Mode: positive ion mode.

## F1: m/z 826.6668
[168.0635, 10%],[184.0741, 100%] C5H15NO4P+,[185.0804, 10%],[291.1645, 13%],[315.0116, 11%],[321.3125, 10%],[400.0496, 13%],[430.1904, 11%],[484.9171, 13%],[492.0743, 10%],[529.0671, 11%],[562.0106, 11%],[641.9551, 10%],[741.6732, 10%]
Interpretation: ether phosphatidylcholine; PC O-40:3; C48H92NO7P; [M+H]+. Retention time: 424 s.

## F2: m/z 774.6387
[135.0003, 14%],[140.0842, 16%],[155.0760, 12%],[169.1944, 14%] C12H25+,[184.0728, 100%] C5H15NO4P+,[266.9099, 13%],[304.9674, 12%],[311.3148, 12%],[419.1848, 60%],[421.2312, 13%],[437.1983, 20%],[465.0417, 13%],[494.0259, 11%],[684.9715, 11%]
Interpretation: Lipid: PC O-36:1 (C44H88NO7P, [M+H]+). Retention time: 429 s.

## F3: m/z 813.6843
[184.0737, 100%] C5H15NO4P+,[185.0788, 13%],[186.0783, 9%],[238.9661, 9%],[274.0965, 7%],[348.0331, 8%],[363.2867, 8%],[378.3027, 7%],[419.1772, 34%],[420.1948, 9%],[498.0990, 10%],[529.0950, 7%],[631.5643, 8%],[695.4843, 8%]
Interpretation: Lipid: SM 42:2;O2 (C47H93N2O6P, [M+H]+). Sum composition; the individual chains are not resolved. Retention time: 442 s.

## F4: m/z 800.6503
[102.0581, 15%],[110.8511, 14%],[140.0817, 16%],[176.9901, 13%],[184.0750, 100%] C12H10NO+,[185.0724, 12%],[186.0770, 11%],[211.0454, 12%],[292.0268, 13%],[314.9953, 14%],[326.7409, 13%],[356.8214, 14%],[383.1981, 14%],[405.1592, 20%]
Interpretation: Level 3: PC O-38:2 | C46H90NO7P | [M+H]+. Retention time: 454 s.

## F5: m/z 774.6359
[125.0014, 8%],[125.1326, 8%] C9H17+,[134.9982, 8%],[184.0735, 100%] C5H15NO4P+,[185.0784, 18%],[208.8936, 10%],[225.0930, 7%],[289.0787, 9%],[315.0892, 7%],[343.2211, 8%],[381.9728, 7%],[456.3158, 8%],[772.6149, 8%],[774.6359, 16%] C44H89NO7P+ (precursor)
Interpretation: [M+H]+ of PC O-36:1, C44H88NO7P (rule-based lipid annotation). Sum composition; the individual chains are not resolved. Retention time: 463 s.

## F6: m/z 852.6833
[49.9692, 6%],[120.0813, 6%] C8H10N+,[125.0004, 8%] C2H6O4P+,[184.0741, 100%] C5H15NO4P+,[185.0784, 13%],[232.8932, 6%],[271.1942, 6%],[287.0073, 7%],[407.0580, 6%],[593.1910, 7%],[763.5634, 7%],[810.0175, 6%],[850.6708, 7%],[852.6742, 11%]
Interpretation: [M+H]+ of PC O-42:4, C50H94NO7P (rule-based lipid annotation). Only the total of carbons and double bonds is known. Retention time: 508 s.

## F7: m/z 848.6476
[105.1110, 9%],[135.0033, 11%],[151.0670, 10%],[184.0724, 100%] C5H15NO4P+,[191.9747, 11%],[233.2267, 9%] C17H29+,[308.8535, 10%],[319.1666, 10%] C15H28O5P+,[368.2021, 9%] C26H26NO+,[533.1628, 12%],[553.2585, 13%],[650.2570, 10%],[808.0198, 12%],[848.6506, 14%] C50H91NO7P+ (precursor)
Interpretation: [M+H]+ of PC O-42:6, C50H90NO7P (rule-based lipid annotation). Sum composition; the individual chains are not resolved. Retention time: 517 s.

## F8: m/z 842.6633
[184.0734, 100%] C5H15NO4P+,[207.9952, 13%],[218.0712, 13%],[226.9638, 17%],[232.0866, 14%],[249.2676, 14%],[307.9667, 13%],[314.0280, 13%],[408.7963, 14%],[417.7596, 14%],[461.0628, 14%],[477.1998, 14%],[536.8595, 14%],[659.5939, 15%] C43H79O4+
Interpretation: [M+H]+ of PC 40:2, C48H92NO8P (rule-based lipid annotation). Only the total of carbons and double bonds is known. Retention time: 524 s.

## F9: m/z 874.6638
[86.0926, 11%],[146.9884, 18%],[164.9828, 10%],[184.0734, 100%] C5H15NO4P+,[301.2072, 17%],[333.1973, 12%],[670.6158, 10%] C44H80NO3+,[670.6663, 10%],[813.5753, 14%],[815.5847, 30%],[816.5894, 20%] C48H83NO7P+ (C4H10 lost),[872.6037, 13%],[872.6554, 14%],[874.6653, 58%] C52H93NO7P+ (precursor)
Interpretation: ether phosphatidylcholine; PC O-44:7; C52H92NO7P; [M+H]+. Only the total of carbons and double bonds is known. Retention time: 535 s.

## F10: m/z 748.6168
[113.1336, 17%] C8H17+,[116.1024, 15%],[135.0020, 14%],[140.0723, 15%],[181.1933, 16%],[184.0730, 100%] C5H15NO4P+,[185.0805, 15%] C9H13O4+,[223.0964, 14%] C12H15O4+,[289.0823, 14%],[329.1060, 15%],[351.2596, 15%],[404.7453, 15%],[606.5544, 17%] C35H77NO4P+,[606.5902, 14%]
Interpretation: [M+H]+ of PC O-34:0, C42H86NO7P (rule-based lipid annotation). Retention time: 571 s.

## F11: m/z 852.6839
[86.0970, 9%] C5H12N+,[97.8923, 5%],[117.8956, 5%],[184.0735, 100%] C5H15NO4P+,[184.1010, 10%],[185.0760, 22%],[284.8190, 5%],[309.2870, 4%],[490.9330, 4%],[790.5878, 4%],[848.6600, 7%],[849.6617, 5%],[850.6683, 4%],[852.6855, 13%] C50H95NO7P+ (precursor)
Interpretation: [M+H]+ of PC O-42:4, C50H94NO7P (rule-based lipid annotation). Retention time: 578 s.

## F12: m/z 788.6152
[90.9777, 15%],[167.1063, 13%] C10H15O2+,[184.0747, 100%] C12H10NO+,[185.0786, 15%],[267.2736, 13%],[337.2045, 12%] C22H27NO2+•,[339.3177, 15%],[340.2908, 17%],[448.3804, 14%] C28H50NO3+,[603.5297, 25%],[604.5394, 12%] C35H75NO4P+,[605.5507, 58%] C39H73O4+,[606.5516, 21%],[644.3077, 19%]
Interpretation: phosphatidylcholine; PC 36:1; C44H86NO8P; [M+H]+. Retention time: 582 s.

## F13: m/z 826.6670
[115.0891, 9%],[138.9521, 12%],[184.0733, 100%] C5H15NO4P+,[185.0788, 18%],[186.1934, 9%],[258.0146, 8%],[315.9682, 10%],[320.8705, 9%],[352.8163, 11%],[378.9403, 9%],[422.8699, 9%],[530.8972, 9%],[824.6402, 13%],[826.6675, 9%] C48H93NO7P+ (precursor)
Interpretation: [M+H]+ of PC O-40:3, C48H92NO7P (rule-based lipid annotation). Sum composition; the individual chains are not resolved. Retention time: 612 s.

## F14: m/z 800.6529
[98.9869, 15%],[164.9954, 17%] C4H6O5P+,[178.0309, 15%],[184.0737, 100%] C5H15NO4P+,[184.1054, 16%],[185.0759, 30%],[214.0419, 14%],[333.8797, 28%],[362.9417, 13%],[394.8777, 13%],[462.2973, 14%] C23H45NO6P+,[504.1506, 12%],[579.9608, 14%],[737.5536, 17%]
Interpretation: Level 3: PC O-38:2 | C46H90NO7P | [M+H]+. Retention time: 798 s.

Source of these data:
Species: Homo sapiens
Mass spectrometer: maXis
Preparation in this study: Sputum thawed, extracted with ethyl acetate/methanol or ethanol, diluted in methanol with ampicillin standard; UPLC Kinetex C18 column, 0.1% formic acid water/acetonitrile gradient, Bruker maXis impact qTOF.
Material: mouth rinse
Method: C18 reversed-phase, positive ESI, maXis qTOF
Dataset: Cross Sectional CF Sputum Samples
Accession: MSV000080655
